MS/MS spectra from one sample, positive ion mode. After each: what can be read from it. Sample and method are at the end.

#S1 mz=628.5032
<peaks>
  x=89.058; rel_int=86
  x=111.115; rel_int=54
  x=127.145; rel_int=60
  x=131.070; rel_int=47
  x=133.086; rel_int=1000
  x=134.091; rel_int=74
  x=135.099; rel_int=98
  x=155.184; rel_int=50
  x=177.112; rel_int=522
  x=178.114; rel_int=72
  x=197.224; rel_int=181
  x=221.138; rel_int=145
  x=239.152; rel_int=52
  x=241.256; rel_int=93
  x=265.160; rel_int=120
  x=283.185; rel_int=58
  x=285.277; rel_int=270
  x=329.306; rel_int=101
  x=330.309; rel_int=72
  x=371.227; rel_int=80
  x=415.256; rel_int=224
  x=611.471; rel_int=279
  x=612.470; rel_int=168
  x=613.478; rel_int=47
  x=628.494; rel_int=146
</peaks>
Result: Likely formula C32H66O10 ([M+NH4]+, ion C32H70NO10+). Class: Organooxygen compounds. Elutes at 9.3 min.
Structure candidates for C32H66O10 [M+NH4]+, most likely first: CCCCCCCCCCCCCCOCCOCCOCCOCCOCCOCCOCCOCCOCCO: 0.47; not listed: 0.53
Assigned peaks: 628.494 = C32H70NO10+ (precursor); 612.470 = C31H66NO10+; 611.471 = C32H67O10+; 415.256 = C18H39O10+; 371.227 = C16H35O9+; 329.306 = C20H41O3+; 285.277 = C18H37O2+; 265.160 = C19H21O+; 221.138 = C10H21O5+; 197.224 = C14H29+; 133.086 = C6H13O3+; 131.070 = C6H11O3+; 111.115 = C8H15+; 89.058 = C4H9O2+

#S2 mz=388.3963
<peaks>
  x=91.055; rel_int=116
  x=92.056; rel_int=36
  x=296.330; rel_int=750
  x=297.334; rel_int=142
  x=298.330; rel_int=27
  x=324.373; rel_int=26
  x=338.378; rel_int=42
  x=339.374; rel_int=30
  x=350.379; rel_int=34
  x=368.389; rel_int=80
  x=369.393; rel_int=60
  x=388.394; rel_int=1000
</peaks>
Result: N-Benzyldimethylstearyl ammonium, CCCCCCCCCCCCCCCCCC[N+](C)(C)Cc1ccccc1 or a close isomer (C27H50N, [M]+). Class: Benzene and substituted derivatives. Elutes at 9.7 min.
Structure candidates for C27H50N [M]+, most likely first: N-Benzyldimethylstearyl ammonium, CCCCCCCCCCCCCCCCCC[N+](C)(C)Cc1ccccc1: 0.99; not listed: 0.01
Assigned peaks: 388.394 = C27H50N+ (precursor); 350.379 = C24H48N+; 338.378 = C23H48N+; 296.330 = C20H42N+; 91.055 = C7H7+

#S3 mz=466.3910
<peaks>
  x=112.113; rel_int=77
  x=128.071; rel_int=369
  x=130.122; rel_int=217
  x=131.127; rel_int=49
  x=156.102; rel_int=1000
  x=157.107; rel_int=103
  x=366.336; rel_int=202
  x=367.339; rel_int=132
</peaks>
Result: The ion is C28H52NO4+. Elutes at 11.9 min.
Structure candidates for C28H51NO4 [M+H]+, most likely first: CCCCCCC=CCCCCCCCC(=O)OCCC1CCCCN1C(=O)OC(C)(C)C (in silico): 0.07; CCCCCCCCC=CCCCCCCCCOC(=O)C1CCCN1C(=O)OC(C)(C)C: 0.04; not listed: 0.89
Assigned peaks: 367.339 = C27H43+; 366.336 = C23H44NO2+; 156.102 = C8H14NO2+; 130.122 = C7H16NO+; 128.071 = C6H10NO2+; 112.113 = C7H14N+

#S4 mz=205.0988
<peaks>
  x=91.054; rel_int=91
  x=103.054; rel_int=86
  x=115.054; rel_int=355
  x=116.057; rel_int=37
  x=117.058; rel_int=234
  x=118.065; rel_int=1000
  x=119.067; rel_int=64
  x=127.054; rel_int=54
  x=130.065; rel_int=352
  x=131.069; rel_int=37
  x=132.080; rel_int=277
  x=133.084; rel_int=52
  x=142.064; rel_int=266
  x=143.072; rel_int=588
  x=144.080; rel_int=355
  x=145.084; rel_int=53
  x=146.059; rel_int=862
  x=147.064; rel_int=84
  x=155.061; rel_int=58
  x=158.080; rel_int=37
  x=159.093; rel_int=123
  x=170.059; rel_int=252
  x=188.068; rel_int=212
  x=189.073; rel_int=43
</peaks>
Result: Tryptophan, C11H12N2O2, [M+H]+, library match (level 2). SMILES NC(Cc1c[nH]c2ccccc12)C(=O)O. Class: Organoheterocyclic compounds / Indoles and derivatives. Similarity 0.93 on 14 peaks. Elutes at 1.2 min.
Assigned peaks: 170.059 = C11H8NO+; 159.093 = C10H11N2+ tryptophan immonium; 146.059 = C9H8NO+; 144.080 = C10H10N+; 142.064 = C10H8N+; 132.080 = C9H10N+ (*Cc1c[nH]c2ccccc12); 130.065 = C9H8N+ indolylmethyl (quinolinium); 127.054 = C10H7+; 118.065 = C8H8N+ (*c1c[nH]c2ccccc12); 115.054 = C9H7+; 91.054 = C7H7+

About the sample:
Study organism: Homo sapiens
Instrument: maXis
Sample: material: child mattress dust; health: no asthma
Title: Mattress Dust
Tags: asthma
